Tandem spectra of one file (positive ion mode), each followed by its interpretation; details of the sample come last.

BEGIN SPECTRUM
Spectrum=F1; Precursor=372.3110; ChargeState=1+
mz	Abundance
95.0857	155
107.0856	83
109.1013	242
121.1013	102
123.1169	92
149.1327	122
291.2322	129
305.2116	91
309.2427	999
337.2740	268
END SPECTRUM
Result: Likely formula C21H38O4 ([M+NH4]+, ion C21H42NO4+). Observed at 10.1 min.
Annotated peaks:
- m/z 337.2740 C21H37O3+ (loss of H2O + NH3)
- m/z 309.2427 C19H33O3+ (loss of C2H9NO)
- m/z 291.2322 C19H31O2+ (loss of C2H11NO2)
- m/z 149.1327 C11H17+
- m/z 123.1169 C9H15+
- m/z 109.1013 C8H13+
- m/z 107.0856 C8H11+
- m/z 95.0857 C7H11+

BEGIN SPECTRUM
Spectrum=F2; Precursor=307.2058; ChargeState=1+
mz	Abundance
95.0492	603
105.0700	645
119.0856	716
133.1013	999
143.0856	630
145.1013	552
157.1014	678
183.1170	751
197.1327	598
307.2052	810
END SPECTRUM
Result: Ion formula probably C22H27O+. Observed at 10.2 min.
Annotated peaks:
- m/z 307.2052 C22H27O+ precursor
- m/z 197.1327 C15H17+
- m/z 183.1170 C14H15+
- m/z 157.1014 C12H13+
- m/z 145.1013 C11H13+
- m/z 143.0856 C11H11+
- m/z 119.0856 C9H11+
- m/z 105.0700 C8H9+
- m/z 95.0492 C6H7O+

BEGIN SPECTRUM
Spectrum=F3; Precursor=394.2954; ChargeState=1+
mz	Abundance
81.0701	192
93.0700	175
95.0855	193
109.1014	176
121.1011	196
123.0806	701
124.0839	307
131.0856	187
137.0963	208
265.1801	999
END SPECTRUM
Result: Composition C23H40NO4+; not identified further. Observed at 10.1 min.
Annotated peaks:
- m/z 265.1801 C16H25O3+
- m/z 131.0856 C10H11+
- m/z 109.1014 C8H13+
- m/z 95.0855 C7H11+
- m/z 93.0700 C7H9+
- m/z 81.0701 C6H9+

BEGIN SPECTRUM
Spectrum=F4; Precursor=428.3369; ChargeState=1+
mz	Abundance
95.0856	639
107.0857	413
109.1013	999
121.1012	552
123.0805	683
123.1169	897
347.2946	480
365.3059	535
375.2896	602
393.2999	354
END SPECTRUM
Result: Likely formula C24H42O5 ([M+NH4]+, ion C24H46NO5+). Observed at 10.4 min.
Annotated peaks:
- m/z 393.2999 C24H41O4+ (loss of H2O + NH3)
- m/z 375.2896 C24H39O3+ (loss of 2 H2O + NH3)
- m/z 365.3059 C23H41O3+ (loss of CH5NO2)
- m/z 347.2946 C23H39O2+ (loss of CH7NO3)
- m/z 123.1169 C9H15+
- m/z 109.1013 C8H13+
- m/z 107.0857 C8H11+
- m/z 95.0856 C7H11+

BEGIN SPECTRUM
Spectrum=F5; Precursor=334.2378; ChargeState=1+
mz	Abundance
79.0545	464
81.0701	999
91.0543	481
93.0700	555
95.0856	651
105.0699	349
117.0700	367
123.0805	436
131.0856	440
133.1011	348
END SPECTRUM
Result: Likely formula C20H28O3 ([M+NH4]+, ion C20H32NO3+). Observed at 10.2 min.
Annotated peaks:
- m/z 131.0856 C10H11+
- m/z 117.0700 C9H9+
- m/z 105.0699 C8H9+
- m/z 95.0856 C7H11+
- m/z 93.0700 C7H9+
- m/z 91.0543 C7H7+
- m/z 81.0701 C6H9+
- m/z 79.0545 C6H7+

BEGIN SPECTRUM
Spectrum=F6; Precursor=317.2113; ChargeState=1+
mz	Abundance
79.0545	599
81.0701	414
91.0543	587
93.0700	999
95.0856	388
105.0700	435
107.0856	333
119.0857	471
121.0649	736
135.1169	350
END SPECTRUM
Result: Composition C20H29O3+; not identified further. Observed at 10.2 min.
Annotated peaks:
- m/z 135.1169 C10H15+
- m/z 121.0649 C8H9O+
- m/z 119.0857 C9H11+
- m/z 107.0856 C8H11+
- m/z 105.0700 C8H9+
- m/z 95.0856 C7H11+
- m/z 93.0700 C7H9+
- m/z 91.0543 C7H7+
- m/z 81.0701 C6H9+
- m/z 79.0545 C6H7+

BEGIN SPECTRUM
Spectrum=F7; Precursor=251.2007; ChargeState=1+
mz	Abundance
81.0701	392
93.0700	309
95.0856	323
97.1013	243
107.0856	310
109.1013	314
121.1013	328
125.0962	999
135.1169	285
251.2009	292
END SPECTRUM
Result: Composition C16H27O2+; not identified further. Observed at 10.1 min.
Annotated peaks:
- m/z 251.2009 C16H27O2+ precursor
- m/z 135.1169 C10H15+
- m/z 125.0962 C8H13O+
- m/z 109.1013 C8H13+
- m/z 107.0856 C8H11+
- m/z 97.1013 C7H13+
- m/z 95.0856 C7H11+
- m/z 93.0700 C7H9+
- m/z 81.0701 C6H9+

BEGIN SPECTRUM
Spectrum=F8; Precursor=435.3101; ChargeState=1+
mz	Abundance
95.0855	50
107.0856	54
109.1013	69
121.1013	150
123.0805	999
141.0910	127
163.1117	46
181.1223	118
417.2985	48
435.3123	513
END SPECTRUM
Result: Ion formula probably C26H43O5+. Observed at 10.3 min.
Annotated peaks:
- m/z 435.3123 C26H43O5+ precursor
- m/z 181.1223 C11H17O2+
- m/z 163.1117 C11H15O+
- m/z 141.0910 C8H13O2+
- m/z 109.1013 C8H13+
- m/z 107.0856 C8H11+
- m/z 95.0855 C7H11+

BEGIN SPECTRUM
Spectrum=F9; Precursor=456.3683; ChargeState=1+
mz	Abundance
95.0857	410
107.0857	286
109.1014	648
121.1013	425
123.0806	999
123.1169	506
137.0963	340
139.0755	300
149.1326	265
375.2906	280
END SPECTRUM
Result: Composition C26H50NO5+; not identified further. Observed at 10.4 min.
Annotated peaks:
- m/z 375.2906 C24H39O3+ (loss of C2H11NO2)
- m/z 149.1326 C11H17+
- m/z 139.0755 C8H11O2+
- m/z 123.1169 C9H15+
- m/z 109.1014 C8H13+
- m/z 107.0857 C8H11+
- m/z 95.0857 C7H11+

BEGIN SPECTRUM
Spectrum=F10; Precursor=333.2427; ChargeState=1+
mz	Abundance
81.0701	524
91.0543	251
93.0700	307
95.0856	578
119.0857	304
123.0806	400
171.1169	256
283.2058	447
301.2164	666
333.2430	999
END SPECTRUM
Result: Composition C21H33O3+; not identified further. Observed at 10.4 min.
Annotated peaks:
- m/z 333.2430 C21H33O3+ precursor
- m/z 301.2164 C20H29O2+ (loss of CH4O)
- m/z 283.2058 C20H27O+ (loss of CH6O2)
- m/z 171.1169 C13H15+
- m/z 119.0857 C9H11+
- m/z 95.0856 C7H11+
- m/z 93.0700 C7H9+
- m/z 91.0543 C7H7+
- m/z 81.0701 C6H9+

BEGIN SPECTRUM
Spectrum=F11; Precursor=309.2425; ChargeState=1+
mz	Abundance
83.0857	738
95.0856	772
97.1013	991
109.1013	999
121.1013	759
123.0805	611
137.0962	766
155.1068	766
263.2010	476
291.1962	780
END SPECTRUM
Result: Composition C19H33O3+; not identified further. Observed at 10.1 min.
Annotated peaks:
- m/z 263.2010 C17H27O2+ (loss of C2H6O)
- m/z 155.1068 C9H15O2+
- m/z 109.1013 C8H13+
- m/z 97.1013 C7H13+
- m/z 95.0856 C7H11+
- m/z 83.0857 C6H11+

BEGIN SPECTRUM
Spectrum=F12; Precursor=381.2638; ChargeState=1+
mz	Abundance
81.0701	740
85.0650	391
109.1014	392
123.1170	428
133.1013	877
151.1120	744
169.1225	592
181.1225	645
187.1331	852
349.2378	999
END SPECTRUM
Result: Composition C22H37O5+; not identified further. Observed at 10.2 min.
Annotated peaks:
- m/z 349.2378 C21H33O4+ (loss of CH4O)
- m/z 187.1331 C10H19O3+
- m/z 181.1225 C11H17O2+
- m/z 169.1225 C10H17O2+
- m/z 151.1120 C10H15O+
- m/z 123.1170 C9H15+
- m/z 109.1014 C8H13+
- m/z 85.0650 C5H9O+
- m/z 81.0701 C6H9+

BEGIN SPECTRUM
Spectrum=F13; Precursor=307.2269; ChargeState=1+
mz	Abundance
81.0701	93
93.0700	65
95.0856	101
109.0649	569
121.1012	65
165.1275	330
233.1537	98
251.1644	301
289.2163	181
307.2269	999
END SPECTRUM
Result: Level 3: related to FA 18:3, with +CO (+27.9949 Da). So [M+H]+ of C19H30O3. The link is tentative. Observed at 10.1 min.
Annotated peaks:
- m/z 307.2269 C19H31O3+ precursor
- m/z 289.2163 C19H29O2+ (loss of H2O)
- m/z 251.1644 C15H23O3+ (loss of C4H8)
- m/z 165.1275 C11H17O+
- m/z 109.0649 C7H9O+
- m/z 95.0856 C7H11+
- m/z 93.0700 C7H9+
- m/z 81.0701 C6H9+

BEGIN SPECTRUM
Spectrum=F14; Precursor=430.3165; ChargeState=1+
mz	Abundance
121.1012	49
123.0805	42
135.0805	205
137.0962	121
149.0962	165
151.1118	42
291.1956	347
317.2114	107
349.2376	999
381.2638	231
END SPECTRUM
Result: Likely formula C23H40O6 ([M+NH4]+, ion C23H44NO6+). Observed at 10.1 min.
Annotated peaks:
- m/z 381.2638 C22H37O5+ (loss of CH7NO)
- m/z 349.2376 C21H33O4+ (loss of C2H11NO2)
- m/z 317.2114 C20H29O3+
- m/z 151.1118 C10H15O+
- m/z 149.0962 C10H13O+
- m/z 135.0805 C9H11O+

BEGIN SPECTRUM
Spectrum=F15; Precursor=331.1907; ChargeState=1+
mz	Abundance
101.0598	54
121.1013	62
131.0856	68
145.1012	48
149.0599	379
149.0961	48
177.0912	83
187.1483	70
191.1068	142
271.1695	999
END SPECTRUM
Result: Likely formula C20H26O4 ([M+H]+, ion C20H27O4+). Observed at 10.3 min.
Annotated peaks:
- m/z 271.1695 C18H23O2+ (loss of C2H4O2)
- m/z 191.1068 C12H15O2+
- m/z 187.1483 C14H19+
- m/z 177.0912 C11H13O2+
- m/z 149.0961 C10H13O+
- m/z 149.0599 C9H9O2+
- m/z 145.1012 C11H13+
- m/z 131.0856 C10H11+
- m/z 101.0598 C5H9O2+

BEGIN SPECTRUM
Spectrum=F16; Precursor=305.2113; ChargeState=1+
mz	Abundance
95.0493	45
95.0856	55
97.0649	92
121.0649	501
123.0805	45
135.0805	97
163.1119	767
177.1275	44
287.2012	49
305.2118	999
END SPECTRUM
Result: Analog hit: FA 18:3;O | [M+H-H2O]+ | delta +27.9949 | +CO. That gives C19H29O3+. The scaffold is a hypothesis. Observed at 10.3 min.
Annotated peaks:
- m/z 305.2118 C19H29O3+ precursor
- m/z 177.1275 C12H17O+
- m/z 163.1119 C11H15O+
- m/z 135.0805 C9H11O+
- m/z 121.0649 C8H9O+
- m/z 97.0649 C6H9O+
- m/z 95.0856 C7H11+
- m/z 95.0493 C6H7O+

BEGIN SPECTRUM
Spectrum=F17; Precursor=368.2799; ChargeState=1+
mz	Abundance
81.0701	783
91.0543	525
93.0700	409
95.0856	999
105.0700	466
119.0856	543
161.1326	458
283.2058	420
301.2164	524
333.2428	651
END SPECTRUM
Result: Composition C21H38NO4+; not identified further. Observed at 10.4 min.
Annotated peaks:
- m/z 333.2428 C21H33O3+ (loss of H2O + NH3)
- m/z 301.2164 C20H29O2+ (loss of CH9NO2)
- m/z 283.2058 C20H27O+ (loss of CH11NO3)
- m/z 161.1326 C12H17+
- m/z 119.0856 C9H11+
- m/z 105.0700 C8H9+
- m/z 95.0856 C7H11+
- m/z 93.0700 C7H9+
- m/z 91.0543 C7H7+
- m/z 81.0701 C6H9+

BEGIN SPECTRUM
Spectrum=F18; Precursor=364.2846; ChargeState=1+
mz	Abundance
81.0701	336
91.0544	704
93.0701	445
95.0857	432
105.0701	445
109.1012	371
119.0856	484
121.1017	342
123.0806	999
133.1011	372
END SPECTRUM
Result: Composition C22H38NO3+; not identified further. Observed at 10.5 min.
Annotated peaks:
- m/z 119.0856 C9H11+
- m/z 109.1012 C8H13+
- m/z 105.0701 C8H9+
- m/z 95.0857 C7H11+
- m/z 93.0701 C7H9+
- m/z 91.0544 C7H7+
- m/z 81.0701 C6H9+

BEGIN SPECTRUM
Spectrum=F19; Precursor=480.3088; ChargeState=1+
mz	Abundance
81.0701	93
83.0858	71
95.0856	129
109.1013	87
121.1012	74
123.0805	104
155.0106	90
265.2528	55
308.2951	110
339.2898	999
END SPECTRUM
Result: lysophosphatidylethanolamine; LPE 18:1; C23H46NO7P; [M+H]+. Observed at 10.1 min.
Annotated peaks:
- m/z 339.2898 C21H39O3+
- m/z 308.2951 C20H38NO+
- m/z 265.2528 C18H33O+
- m/z 155.0106 C3H8O5P+
- m/z 109.1013 C8H13+
- m/z 95.0856 C7H11+
- m/z 83.0858 C6H11+
- m/z 81.0701 C6H9+

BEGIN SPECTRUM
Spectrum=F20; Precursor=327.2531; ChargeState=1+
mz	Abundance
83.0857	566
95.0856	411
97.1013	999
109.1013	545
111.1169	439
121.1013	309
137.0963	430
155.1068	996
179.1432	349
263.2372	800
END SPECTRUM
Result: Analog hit: FA 18:2 | [M+H]+ | delta +46.0055 | +CH2O2. Likely C19H34O4, observed as [M+H]+. The scaffold is a hypothesis. Observed at 10.1 min.
Annotated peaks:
- m/z 263.2372 C18H31O+ (loss of CH2O2 + H2O)
- m/z 179.1432 C12H19O+
- m/z 155.1068 C9H15O2+
- m/z 111.1169 C8H15+
- m/z 109.1013 C8H13+
- m/z 97.1013 C7H13+
- m/z 95.0856 C7H11+
- m/z 83.0857 C6H11+

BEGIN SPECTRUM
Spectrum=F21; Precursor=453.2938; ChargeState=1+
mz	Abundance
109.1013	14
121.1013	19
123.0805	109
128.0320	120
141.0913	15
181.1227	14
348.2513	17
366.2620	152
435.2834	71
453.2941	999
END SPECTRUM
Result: Likely formula C22H42N2O6 ([M+Na]+, ion C22H42N2NaO6+). Class: Carboxylic acids and derivatives. Observed at 10.2 min.
Chance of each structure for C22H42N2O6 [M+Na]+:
- N-3-hydroxy-13-methyl-hexadecanoyl glycyl-serine, CC(C)CCCCCCCCCCCC(O)CC(=O)NCC(=O)NC(CO)C(=O)O (0.30)
- CCCCCCCCCCCCCCC(O)CC(=O)NCC(=O)NC(CO)C(=O)O (in silico) (0.05)
- something else (0.65)
Annotated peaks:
- m/z 453.2941 C22H42N2NaO6+ precursor
- m/z 435.2834 C22H40N2NaO5+ (loss of H2O)
- m/z 366.2620 C19H37NNaO4+ (loss of C3H5NO2)
- m/z 348.2513 C19H35NNaO3+
- m/z 181.1227 C11H17O2+
- m/z 141.0913 C8H13O2+
- m/z 128.0320 C3H7NNaO3+
- m/z 109.1013 C8H13+

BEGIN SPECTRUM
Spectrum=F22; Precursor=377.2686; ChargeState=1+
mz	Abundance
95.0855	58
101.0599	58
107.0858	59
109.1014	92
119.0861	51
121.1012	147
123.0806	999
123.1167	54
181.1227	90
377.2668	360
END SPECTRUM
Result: Ion formula probably C23H37O4+. Observed at 10.4 min.
Annotated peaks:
- m/z 377.2668 C23H37O4+ precursor
- m/z 181.1227 C11H17O2+
- m/z 123.1167 C9H15+
- m/z 119.0861 C9H11+
- m/z 109.1014 C8H13+
- m/z 107.0858 C8H11+
- m/z 101.0599 C5H9O2+
- m/z 95.0855 C7H11+

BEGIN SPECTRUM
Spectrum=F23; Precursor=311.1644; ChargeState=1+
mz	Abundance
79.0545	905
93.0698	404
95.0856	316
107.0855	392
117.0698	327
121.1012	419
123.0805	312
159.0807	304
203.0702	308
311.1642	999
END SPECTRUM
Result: Composition C20H23O3+; not identified further. Observed at 10.4 min.
Annotated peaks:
- m/z 311.1642 C20H23O3+ precursor
- m/z 203.0702 C12H11O3+
- m/z 159.0807 C11H11O+
- m/z 117.0698 C9H9+
- m/z 107.0855 C8H11+
- m/z 95.0856 C7H11+
- m/z 93.0698 C7H9+
- m/z 79.0545 C6H7+

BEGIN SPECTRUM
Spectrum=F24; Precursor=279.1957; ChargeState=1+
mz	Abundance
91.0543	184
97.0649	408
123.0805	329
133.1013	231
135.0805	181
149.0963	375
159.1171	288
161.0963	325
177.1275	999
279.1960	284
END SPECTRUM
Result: Composition C17H27O3+; not identified further. Observed at 10.3 min.
Annotated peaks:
- m/z 279.1960 C17H27O3+ precursor
- m/z 177.1275 C12H17O+
- m/z 161.0963 C11H13O+
- m/z 149.0963 C10H13O+
- m/z 135.0805 C9H11O+
- m/z 97.0649 C6H9O+
- m/z 91.0543 C7H7+

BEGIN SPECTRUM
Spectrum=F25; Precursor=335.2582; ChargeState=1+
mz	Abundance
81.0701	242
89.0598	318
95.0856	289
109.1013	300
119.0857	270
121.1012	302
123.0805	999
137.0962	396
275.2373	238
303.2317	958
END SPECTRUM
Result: Composition C21H35O3+; not identified further. Observed at 10.2 min.
Annotated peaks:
- m/z 303.2317 C20H31O2+ (loss of CH4O)
- m/z 275.2373 C19H31O+ (loss of C2H4O2)
- m/z 119.0857 C9H11+
- m/z 109.1013 C8H13+
- m/z 95.0856 C7H11+
- m/z 81.0701 C6H9+

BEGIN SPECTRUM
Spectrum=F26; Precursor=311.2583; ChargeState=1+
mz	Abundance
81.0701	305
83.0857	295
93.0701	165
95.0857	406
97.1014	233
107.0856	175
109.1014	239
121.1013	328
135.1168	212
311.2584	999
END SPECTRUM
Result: Composition C19H35O3+; not identified further. Observed at 10.3 min.
Annotated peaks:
- m/z 311.2584 C19H35O3+ precursor
- m/z 135.1168 C10H15+
- m/z 109.1014 C8H13+
- m/z 107.0856 C8H11+
- m/z 97.1014 C7H13+
- m/z 95.0857 C7H11+
- m/z 93.0701 C7H9+
- m/z 83.0857 C6H11+
- m/z 81.0701 C6H9+

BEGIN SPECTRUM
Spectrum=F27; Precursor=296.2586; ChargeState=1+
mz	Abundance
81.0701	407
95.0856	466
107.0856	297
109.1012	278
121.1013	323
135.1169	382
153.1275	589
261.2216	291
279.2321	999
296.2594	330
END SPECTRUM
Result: Composition C18H34NO2+; not identified further. Observed at 10.2 min.
Annotated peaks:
- m/z 296.2594 C18H34NO2+ precursor
- m/z 279.2321 C18H31O2+ (loss of NH3)
- m/z 261.2216 C18H29O+ (loss of H2O + NH3)
- m/z 153.1275 C10H17O+
- m/z 135.1169 C10H15+
- m/z 109.1012 C8H13+
- m/z 107.0856 C8H11+
- m/z 95.0856 C7H11+
- m/z 81.0701 C6H9+

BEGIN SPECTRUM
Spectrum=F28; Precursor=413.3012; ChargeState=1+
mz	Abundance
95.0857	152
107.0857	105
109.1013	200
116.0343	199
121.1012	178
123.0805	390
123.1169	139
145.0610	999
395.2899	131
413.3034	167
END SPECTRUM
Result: Ion C22H41N2O5+; neutral C22H40N2O5, RDBE 4; structure open. Observed at 10.2 min.
Annotated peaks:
- m/z 413.3034 C22H41N2O5+ precursor
- m/z 395.2899 C22H39N2O4+ (loss of H2O)
- m/z 145.0610 C5H9N2O3+
- m/z 123.1169 C9H15+
- m/z 116.0343 C4H6NO3+
- m/z 109.1013 C8H13+
- m/z 107.0857 C8H11+
- m/z 95.0857 C7H11+

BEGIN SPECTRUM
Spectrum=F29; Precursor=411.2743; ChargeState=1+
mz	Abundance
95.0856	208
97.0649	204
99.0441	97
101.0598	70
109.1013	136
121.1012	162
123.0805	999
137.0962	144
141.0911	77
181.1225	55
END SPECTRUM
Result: Ion formula probably C23H39O6+. Observed at 10.4 min.
Annotated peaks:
- m/z 181.1225 C11H17O2+
- m/z 141.0911 C8H13O2+
- m/z 109.1013 C8H13+
- m/z 101.0598 C5H9O2+
- m/z 99.0441 C5H7O2+
- m/z 97.0649 C6H9O+
- m/z 95.0856 C7H11+

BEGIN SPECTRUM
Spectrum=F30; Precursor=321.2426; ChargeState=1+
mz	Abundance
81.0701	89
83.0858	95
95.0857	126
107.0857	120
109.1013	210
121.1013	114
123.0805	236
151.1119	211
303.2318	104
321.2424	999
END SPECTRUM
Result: Composition C20H33O3+; not identified further. Observed at 10.3 min.
Annotated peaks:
- m/z 321.2424 C20H33O3+ precursor
- m/z 303.2318 C20H31O2+ (loss of H2O)
- m/z 151.1119 C10H15O+
- m/z 109.1013 C8H13+
- m/z 107.0857 C8H11+
- m/z 95.0857 C7H11+
- m/z 83.0858 C6H11+
- m/z 81.0701 C6H9+

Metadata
Organism or sample type: Pseudo-nitzschia cuspidata
Acquired on: Q Exactive
Treatment: jasmonic acid
Method: Q Exactive
Study: 220420 PcuspJA EnvMetabOrbi
Keywords: Ocean
